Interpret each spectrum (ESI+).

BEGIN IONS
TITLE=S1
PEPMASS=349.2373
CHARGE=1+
81.0705 348 C6H9+
91.0548 786 C7H7+
93.0705 298 C7H9+
95.0861 379 C7H11+
105.0703 289 C8H9+
117.0702 256 C9H9+
119.0858 381 C9H11+
121.1015 250 C9H13+
131.0857 421 C10H11+
133.1013 356 C10H13+
135.1169 238 C10H15+
145.1012 380 C11H13+
147.1169 243 C11H15+
159.1169 346 C12H15+
173.1325 479 C13H17+
213.1638 269 C16H21+
215.1796 999 C16H23+
229.1951 539 C17H25+
239.1796 614 C18H23+
257.1901 944 C18H25O+ (C3H8O3 lost)
257.2666 271
349.2375 387 C21H33O4+ (precursor)
END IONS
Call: Composition C21H33O4+; not identified further. Estimated probability 1.00. Observed at 545 s.

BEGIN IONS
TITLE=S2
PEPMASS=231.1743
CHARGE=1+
91.0548 89 C7H7+
95.0861 55 C7H11+
105.0704 152 C8H9+
107.0859 48 C8H11+
117.0702 49 C9H9+
119.0858 89 C9H11+
129.0701 80 C10H9+
131.0857 99 C10H11+
133.1013 128 C10H13+ (C6H10O lost)
143.0857 96 C11H11+ (C5H12O lost)
145.1013 96 C11H13+ (C5H10O lost)
147.0806 246 C10H11O+ (C6H12 lost)
147.1169 150 C11H15+ (C5H8O lost)
157.1013 135 C12H13+ (C4H10O lost)
161.0961 61 C11H13O+ (C5H10 lost)
171.1169 175 C13H15+ (C3H8O lost)
185.1327 103 C14H17+ (C2H6O lost)
187.1482 94 C14H19+ (C2H4O lost)
189.1275 52 C13H17O+ (C3H6 lost)
213.1290 92
213.1637 318 C16H21+ (H2O lost)
231.1744 999 C16H23O+ (precursor)
END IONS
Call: Composition C16H23O+; not identified further. Estimated probability 1.00. Observed at 550 s.

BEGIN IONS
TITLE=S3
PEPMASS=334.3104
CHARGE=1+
81.0705 9 C6H9+
84.0815 9 C5H10N+
95.0861 13 C7H11+
96.0813 10 C6H10N+
97.1017 14 C7H13+
107.0861 9 C8H11+
108.0811 10 C7H10N+
125.0964 9 C8H13O+
126.0998 8
145.1224 9
178.1592 73 C12H20N+
200.1361 10
215.1279 53
216.1313 107
234.2217 32 C16H28N+
235.1690 12
252.2322 94 C16H30NO+ (C6H10 lost)
259.1543 9
260.1577 27
274.2534 9 C19H32N+ (C3H8O lost)
316.3001 118 C22H38N+ (H2O lost)
334.3106 999 C22H40NO+ (precursor)
END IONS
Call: Composition C22H40NO+; not identified further. Estimated probability 0.99. Observed at 552 s.

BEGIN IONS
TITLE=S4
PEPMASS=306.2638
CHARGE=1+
79.0548 16
81.0705 28
93.0704 68 C7H9+
95.0498 18
95.0860 19
97.0653 17
105.0703 18
107.0859 38
109.1015 67 C8H13+
114.0916 78 C6H12NO+
119.0857 22
121.1014 125 C9H13+
124.1122 14
145.1224 999 C8H17O2+
147.1169 15
161.1324 23
194.1540 22
217.1788 15
220.1692 34
238.1801 72
288.2321 33
289.2375 45 C16H33O4+ (NH3 lost)
END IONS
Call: Ion formula probably C16H36NO4+. Another ion of the same compound would help confirm this. Estimated probability 0.81. Observed at 553 s.

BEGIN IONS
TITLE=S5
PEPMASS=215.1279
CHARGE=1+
79.0549 55 C6H7+
81.0705 74 C6H9+
83.0862 102 C6H11+
93.0702 48 C7H9+
95.0862 54 C7H11+
97.1017 259 C7H13+
107.0861 95 C8H11+
109.1015 37 C8H13+
119.0856 40 C9H11+ (C2H8O4 lost)
125.0964 197 C8H13O+ (C3H6O3 lost)
131.0855 45 C10H11+ (CH8O4 lost)
135.0806 37 C9H11O+ (C2H8O3 lost)
145.1015 88
155.0858 46
159.0806 43
159.1169 80
169.1013 50
172.0887 31
173.0962 141
187.1120 49
197.1320 39
215.1277 999 C11H19O4+ (precursor)
END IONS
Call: Composition C11H19O4+; not identified further. Estimated probability 1.00. Observed at 556 s.

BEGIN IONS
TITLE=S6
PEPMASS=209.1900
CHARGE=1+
81.0705 54 C6H9+
83.0498 42 C5H7O+
83.0862 159 C6H11+
85.1018 110 C6H13+
93.0704 81 C7H9+
95.0861 362 C7H11+
97.0653 80 C6H9O+
107.0859 185 C8H11+
109.1015 181 C8H13+
111.0808 107 C7H11O+ (C7H14 lost)
121.1015 133 C9H13+ (C5H12O lost)
123.1171 49 C9H15+ (C5H10O lost)
125.0963 338 C8H13O+ (C6H12 lost)
135.1170 342 C10H15+ (C4H10O lost)
136.9784 36
139.1119 50 C9H15O+ (C5H10 lost)
149.1327 51 C11H17+ (C3H8O lost)
151.1482 51 C11H19+ (C3H6O lost)
153.1275 740 C10H17O+ (C4H8 lost)
167.1431 126 C11H19O+ (C3H6 lost)
191.1795 80 C14H23+ (H2O lost)
209.1901 999 C14H25O+ (precursor)
END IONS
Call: Composition C14H25O+; not identified further. Estimated probability 1.00. Observed at 556 s.
Structure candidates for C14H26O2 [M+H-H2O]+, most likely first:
- 30% 2,4,7,9-Tetramethyl-5-decyne-4,7-diol, CC(C)CC(C)(O)C#CC(C)(O)CC(C)C
- 70% something else

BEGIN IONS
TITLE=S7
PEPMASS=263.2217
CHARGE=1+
81.0705 17
85.1018 23
89.0603 999
93.0704 14
95.0861 13
105.0702 16
107.0707 59 C4H11O3+
107.0858 16
109.1016 12
119.0857 15
121.1015 14
133.0860 137
145.1013 12
147.1165 12
149.0599 17
151.0966 439 C6H15O4+
161.0960 12
175.1120 15
203.1068 82
203.1425 12
217.1584 13
245.1539 22
END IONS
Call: C14H31O4+; most likely C14H30O4 as [M+H]+. No structure assigned. Likely class: Organooxygen compounds. Estimated probability 0.96. Observed at 557 s.
Structure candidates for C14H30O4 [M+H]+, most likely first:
- 14% 2-[2-(2-octoxyethoxy)ethoxy]ethanol, CCCCCCCCOCCOCCOCCO
- 86% something else

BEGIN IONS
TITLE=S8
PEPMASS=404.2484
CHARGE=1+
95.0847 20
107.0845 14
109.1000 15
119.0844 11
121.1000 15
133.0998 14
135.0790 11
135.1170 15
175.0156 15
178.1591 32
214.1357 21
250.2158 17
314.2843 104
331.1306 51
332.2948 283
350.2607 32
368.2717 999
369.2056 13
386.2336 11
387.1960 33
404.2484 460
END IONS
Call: Unassigned. Observed at 562 s.

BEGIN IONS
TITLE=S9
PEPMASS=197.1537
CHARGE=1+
79.0548 19 C6H7+
81.0705 71 C6H9+
83.0498 33 C5H7O+
83.0861 53 C6H11+
95.0861 163 C7H11+
97.1017 52 C7H13+
107.0858 17 C8H11+ (C4H10O2 lost)
109.0651 64 C7H9O+ (C5H12O lost)
109.1015 80 C8H13+ (C4H8O2 lost)
123.0807 154 C8H11O+ (C4H10O lost)
123.1167 17 C9H15+ (C3H6O2 lost)
126.0678 17
127.0755 106 C7H11O2+ (C5H10 lost)
133.1014 18 C10H13+ (C2H8O2 lost)
137.0597 16
137.0962 18 C9H13O+ (C3H8O lost)
141.0910 71 C8H13O2+ (C4H8 lost)
151.1482 72 C11H19+ (CH2O2 lost)
155.0853 17
169.1014 20
179.1066 29
197.1536 999 C12H21O2+ (precursor)
END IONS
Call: Composition C12H21O2+; not identified further. Estimated probability 1.00. Observed at 564 s.

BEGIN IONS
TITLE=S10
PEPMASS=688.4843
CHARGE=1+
85.0654 11
103.0758 137 C5H11O2+
115.0757 23
117.0913 109 C6H13O2+
131.0704 999 C6H11O3+
175.1330 45 C9H19O3+
189.1122 42 C9H17O4+
233.1747 12
247.1539 14
END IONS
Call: C33H70NO13+; most likely C33H66O13 as [M+NH4]+. No structure assigned. Estimated probability 0.98. Observed at 566 s.
Structure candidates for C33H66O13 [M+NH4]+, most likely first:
- 12% CC(O)COC(C)COC(C)COC(C)COC(C)COC(C)COC(C)COC(C)COC(C)COC(C)COC(C)C(=O)O (in silico)
- 6% CC(O)COC(C)COC(C)COC(C)COC(C)COC(C)COC(C)COC(C)COC(C)COC(C)COCCC(=O)O
- 82% something else

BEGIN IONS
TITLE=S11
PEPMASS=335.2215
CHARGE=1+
81.0705 191 C6H9+
83.0862 216 C6H11+
93.0705 197 C7H9+
95.0861 220 C7H11+
97.1017 176 C7H13+
105.0703 159 C8H9+
107.0860 267 C8H11+
109.1016 199 C8H13+
119.0858 207 C9H11+
121.1014 273 C9H13+
125.0963 158 C8H13O+
135.1170 348 C10H15+
145.1012 249 C11H13+
147.1170 306 C11H15+
149.0961 179 C10H13O+
159.1168 158 C12H15+
163.1118 634 C11H15O+
191.1067 814 C12H15O2+
271.2057 201 C19H27O+ (CH2O2 + H2O lost)
299.2003 492 C20H27O2+ (2 H2O lost)
317.2112 999 C20H29O3+ (H2O lost)
335.2206 440 C20H31O4+ (precursor)
END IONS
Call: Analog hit: FA 18:2;O3 | [M+H-2H2O]+ | delta +42.0106 | +C2H2O. That gives C20H31O4+. The link is tentative. Observed at 567 s.

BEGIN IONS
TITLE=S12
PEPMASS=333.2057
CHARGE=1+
81.0705 231 C6H9+
93.0703 225 C7H9+
95.0860 608 C7H11+
105.0702 196 C8H9+
107.0859 268 C8H11+
109.1015 269 C8H13+
119.0858 234 C9H11+
121.1013 212 C9H13+
131.0857 180 C10H11+
133.1013 185 C10H13+
135.1169 278 C10H15+
136.1203 203
145.1012 238 C11H13+
159.1170 237 C12H15+
171.1169 173 C13H15+
251.1794 302 C19H23+ (CH6O4 lost)
269.1899 712 C19H25O+ (CH2O2 + H2O lost)
279.1745 174 C20H23O+ (3 H2O lost)
287.2003 335 C19H27O2+ (CH2O2 lost)
297.1848 999 C20H25O2+ (2 H2O lost)
315.1952 883
333.2069 872 C20H29O4+ (precursor)
END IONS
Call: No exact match. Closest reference: alprostadil, CCCCCC(O)C=CC1C(O)CC(=O)C1CCCCCCC(=O)O ([M+H-H2O]+ 337.2373), shifted by -4.0313 (-H4). Ion formula C20H29O4+. The scaffold is a hypothesis. Observed at 569 s.

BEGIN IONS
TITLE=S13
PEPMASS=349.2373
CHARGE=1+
79.0549 227 C6H7+
81.0705 313 C6H9+
91.0548 462 C7H7+
93.0704 360 C7H9+
95.0860 310 C7H11+
105.0703 323 C8H9+
107.0859 253 C8H11+
117.0702 228 C9H9+
119.0858 364 C9H11+
121.1014 256 C9H13+
131.0857 400 C10H11+
133.1013 347 C10H13+
135.1170 248 C10H15+
145.1012 375 C11H13+
159.1168 359 C12H15+
161.1324 221 C12H17+
173.1326 405 C13H17+
215.1794 999 C16H23+
229.1951 396 C17H25+
239.1795 483 C18H23+
257.1899 689 C18H25O+ (C3H8O3 lost)
349.2371 370 C21H33O4+ (precursor)
END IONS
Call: Composition C21H33O4+; not identified further. Estimated probability 1.00. Observed at 570 s.

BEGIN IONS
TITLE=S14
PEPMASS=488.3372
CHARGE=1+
81.0705 17
83.0497 51 C5H7O+
91.0547 14
93.0703 21 C7H9+
95.0860 44 C7H11+
105.0703 15
107.0858 20 C8H11+
109.0652 26 C7H9O+
109.1016 19
111.0806 14
112.1124 488 C7H14N+
119.0857 21 C9H11+
121.1015 19
123.0807 72 C8H11O+
133.1013 15
154.1227 475 C9H16NO+
207.1380 377 C13H19O2+
259.1697 21 C17H23O2+
290.2125 16
308.2220 45 C18H30NO3+
470.3359 19
488.3377 999 C29H46NO5+ (precursor)
END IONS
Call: Ion formula probably C29H46NO5+. Estimated probability 0.75. Observed at 571 s.

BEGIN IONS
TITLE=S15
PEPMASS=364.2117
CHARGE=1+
79.0548 59 C6H7+
81.0705 94 C6H9+
91.0548 102 C7H7+
93.0704 110 C7H9+
95.0860 102 C7H11+
105.0703 141 C8H9+
107.0495 62 C7H7O+
107.0859 79 C8H11+
109.1015 57 C8H13+
117.0702 44 C9H9+
119.0858 118 C9H11+
121.1014 97 C9H13+
131.0857 64 C10H11+
133.1012 88 C10H13+
135.1168 46 C10H15+
145.1012 81 C11H13+
147.1169 255 C11H15+
156.0654 55 C7H10NO3+
159.1168 56 C12H15+
225.1637 59 C17H21+
243.1743 999 C17H23O+
328.1916 52 C20H26NO3+ (2 H2O lost)
END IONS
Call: Composition C20H30NO5+; not identified further. Estimated probability 1.00. Observed at 572 s.

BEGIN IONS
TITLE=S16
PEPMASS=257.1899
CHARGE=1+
117.0702 55 C9H9+
119.0858 52 C9H11+
129.0701 78 C10H9+
131.0857 112 C10H11+
133.1013 55 C10H13+
141.0698 52 C11H9+
143.0856 53 C11H11+
145.1012 111 C11H13+
155.0856 59 C12H11+
157.1013 90 C12H13+
159.1169 88 C12H15+ (C6H10O lost)
169.1012 118 C13H13+ (C5H12O lost)
171.1169 90 C13H15+ (C5H10O lost)
173.1326 127 C13H17+ (C5H8O lost)
183.1170 103 C14H15+ (C4H10O lost)
197.1327 105 C15H17+ (C3H8O lost)
211.1481 56 C16H19+ (C2H6O lost)
213.1638 169 C16H21+ (C2H4O lost)
215.1794 86 C16H23+ (C2H2O lost)
229.1951 62 C17H25+ (CO lost)
239.1796 348 C18H23+ (H2O lost)
257.1900 999 C18H25O+ (precursor)
END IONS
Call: Composition C18H25O+; not identified further. Estimated probability 1.00. Observed at 574 s.

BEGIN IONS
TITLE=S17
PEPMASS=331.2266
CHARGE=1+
79.0549 460 C6H7+
81.0705 500 C6H9+
91.0548 588 C7H7+
93.0704 507 C7H9+
95.0861 517 C7H11+
98.9847 256
105.0703 999 C8H9+
107.0859 346 C8H11+
117.0702 361 C9H9+
119.0859 616 C9H11+
121.1014 275 C9H13+
129.0548 307 C6H9O3+
131.0858 502 C10H11+
133.1013 483 C10H13+
145.1013 517 C11H13+
147.1169 326 C11H15+
159.1170 293 C12H15+
173.1325 321 C13H17+
215.1796 254
239.1796 287 C18H23+ (C3H8O3 lost)
313.1800 281
331.2270 770 C21H31O3+ (precursor)
END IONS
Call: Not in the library, but it fragments like *OCC1CO1 with * = one 20:4 acyl chain offset by -30.0470 = -C2H6. That gives C21H30O3 ([M+H]+). Treat the relationship as a lead only. Observed at 575 s.

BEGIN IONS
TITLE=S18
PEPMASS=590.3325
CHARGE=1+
81.0705 125 C6H9+
91.0547 114 C7H7+
93.0705 190 C7H9+
95.0860 101 C7H11+
105.0703 202 C8H9+
107.0859 117 C8H11+
109.0653 95 C7H9O+
110.0968 999 C7H12N+
112.1125 128 C7H14N+
119.0858 128 C9H11+
133.1014 194 C10H13+
135.0805 93 C9H11O+
145.1012 74 C11H13+
151.0756 82 C9H11O2+
152.1071 240 C9H14NO+
161.1324 108 C12H17+
178.0863 181 C10H12NO2+
196.0970 679 C10H14NO3+
225.1642 106 C17H21+
546.3423 137 C31H48NO7+ (CO2 lost)
572.3202 121
590.3322 690 C32H48NO9+ (precursor)
END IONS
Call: Level 4: C32H48NO9+. Observed at 576 s.

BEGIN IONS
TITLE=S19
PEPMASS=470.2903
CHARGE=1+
81.0705 11
85.1018 19
89.0603 28
95.0861 17
98.0969 999 C6H12N+
99.1004 11
135.0805 12
161.0962 30
166.1228 534 C10H16NO+
173.1534 11
179.1071 22
264.1591 11
384.2528 21
452.2797 32
470.2887 105 C28H40NO5+ (precursor)
END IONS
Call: Ion formula probably C28H40NO5+. Estimated probability 0.58. Observed at 577 s.

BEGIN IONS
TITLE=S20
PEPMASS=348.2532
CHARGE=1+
79.0549 148 C6H7+
81.0705 258 C6H9+
91.0548 315 C7H7+
93.0704 207 C7H9+
95.0860 311 C7H11+
105.0703 172 C8H9+
107.0495 309 C7H7O+
107.0859 166 C8H11+
109.1015 194 C8H13+
119.0858 146 C9H11+
121.1014 158 C9H13+
131.0856 97 C10H11+
133.0649 114 C9H9O+
133.1013 136 C10H13+
135.1169 164 C10H15+
147.0805 87 C10H11O+
147.1169 105 C11H15+
260.2372 229 C18H30N+ (C3H4O3 lost)
288.2323 165 C19H30NO+ (C2H4O2 lost)
302.2476 102 C20H32NO+ (CH2O2 lost)
330.2433 187 C21H32NO2+ (H2O lost)
348.2538 999 C21H34NO3+ (precursor)
END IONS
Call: Composition C21H34NO3+; not identified further. Estimated probability 1.00. Observed at 578 s.

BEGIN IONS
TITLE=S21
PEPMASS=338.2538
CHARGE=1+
83.0862 32
85.1018 42 C6H13+
87.0446 194 C4H7O2+
89.0603 999 C4H9O2+
95.0863 14
99.0446 13
101.0966 73 C6H13O+
103.0394 155 C4H7O3+
103.0758 133 C5H11O2+
107.0708 24
117.0913 40 C6H13O2+
130.0866 11
131.0705 23
131.1068 97 C7H15O2+
145.1224 659 C8H17O2+
147.0654 12
171.1379 25
187.1696 16
203.1279 111
302.2176 10
303.1951 14
321.2289 13
END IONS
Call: C16H36NO6+; most likely C16H32O6 as [M+NH4]+. No structure assigned. Estimated probability 1.00. Observed at 581 s.
Structure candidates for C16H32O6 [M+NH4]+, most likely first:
- 46% 2-(2-butoxyethoxy)ethyl 2-(2-butoxyethoxy)acetate, CCCCOCCOCCOC(=O)COCCOCCCC
- 54% something else

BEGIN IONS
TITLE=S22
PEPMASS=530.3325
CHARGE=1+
81.0705 407 C6H9+
91.0547 409 C7H7+
93.0704 390 C7H9+
95.0860 427 C7H11+
105.0702 533 C8H9+
109.1015 280 C8H13+
119.0857 616 C9H11+
121.1014 433 C9H13+
131.0856 308 C10H11+
133.1013 596 C10H13+
135.1169 373 C10H15+
145.1012 334 C11H13+
147.1168 584 C11H15+
149.1325 280 C11H17+
159.1169 465 C12H15+
161.1325 985 C12H17+
171.1168 430 C13H15+
173.1325 330 C13H17+
175.1482 694 C13H19+
185.1325 347 C14H17+
241.1950 999 C18H25+
259.2056 966 C18H27O+
END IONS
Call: C27H48NO9+; most likely C27H44O9 as [M+NH4]+. No structure assigned. Estimated probability 0.97. Observed at 583 s.

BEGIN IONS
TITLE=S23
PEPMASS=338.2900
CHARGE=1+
83.0862 34
87.0447 113 C4H7O2+
87.0810 56 C5H11O+
89.0603 999
103.0395 50 C4H7O3+
103.0758 122 C5H11O2+
113.1328 95 C8H17+
117.0913 59 C6H13O2+
131.1068 87 C7H15O2+
133.0860 147
145.1224 187 C8H17O2+
147.1017 34
157.1588 98 C10H21O+
201.1850 93
215.2008 51
245.2112 78 C14H29O3+ (C3H11NO2 lost)
266.9989 32
281.0509 95
283.0305 130
299.0618 680
321.2636 265 C17H37O5+ (NH3 lost)
338.2862 32
END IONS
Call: C17H40NO5+; most likely C17H36O5 as [M+NH4]+. No structure assigned. Likely class: Organooxygen compounds. Estimated probability 0.90. Observed at 585 s.

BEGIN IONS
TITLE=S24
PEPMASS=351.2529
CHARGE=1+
81.0705 341 C6H9+
91.0548 300 C7H7+
93.0704 320 C7H9+
95.0860 316 C7H11+
105.0703 369 C8H9+
107.0859 254 C8H11+
119.0858 494 C9H11+
121.1014 377 C9H13+
133.1013 433 C10H13+
135.1169 281 C10H15+
145.1012 241 C11H13+
147.1169 464 C11H15+
149.1326 229 C11H17+
159.1170 287 C12H15+
161.1325 907 C12H17+
171.1169 248 C13H15+
173.1326 230 C13H17+
175.1482 501 C13H19+
185.1327 228 C14H17+
241.1951 662 C18H25+
259.2057 999 C18H27O+ (C3H8O3 lost)
351.2532 606 C21H35O4+ (precursor)
END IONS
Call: Composition C21H35O4+; not identified further. Estimated probability 1.00. Observed at 587 s.

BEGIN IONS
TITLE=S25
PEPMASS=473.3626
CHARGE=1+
81.0705 103 C6H9+
93.0703 85 C7H9+
95.0861 204 C7H11+
97.1017 198 C7H13+
107.0858 125 C8H11+
109.1016 191 C8H13+
121.1015 107 C9H13+
137.1324 87 C10H17+
145.1011 93 C11H13+
155.1432 170 C10H19O+
157.1013 116 C12H13+
173.1328 83 C13H17+
211.1487 85 C16H19+
213.1637 494 C16H21+
241.1585 132 C17H21O+
281.1901 83
337.1762 118
351.2688 126
397.3112 117 C27H41O2+ (C3H8O2 lost)
419.3332 113 C30H43O+ (3 H2O lost)
437.3421 999 C30H45O2+ (2 H2O lost)
455.3529 980 C30H47O3+ (H2O lost)
END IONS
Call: Composition C30H49O4+; not identified further. Estimated probability 1.00. Observed at 588 s.

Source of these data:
Source given for the study: environmental samples
MS platform: Q Exactive
Preparation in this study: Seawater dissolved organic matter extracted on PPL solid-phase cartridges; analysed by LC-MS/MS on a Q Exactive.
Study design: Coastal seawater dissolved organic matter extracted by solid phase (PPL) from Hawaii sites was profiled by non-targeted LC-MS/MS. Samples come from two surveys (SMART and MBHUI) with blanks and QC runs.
This injection: setting: coastal survey (SMART); extract: PPL solid phase extraction; material: seawater dissolved organic matter (PPL extract)
Dataset: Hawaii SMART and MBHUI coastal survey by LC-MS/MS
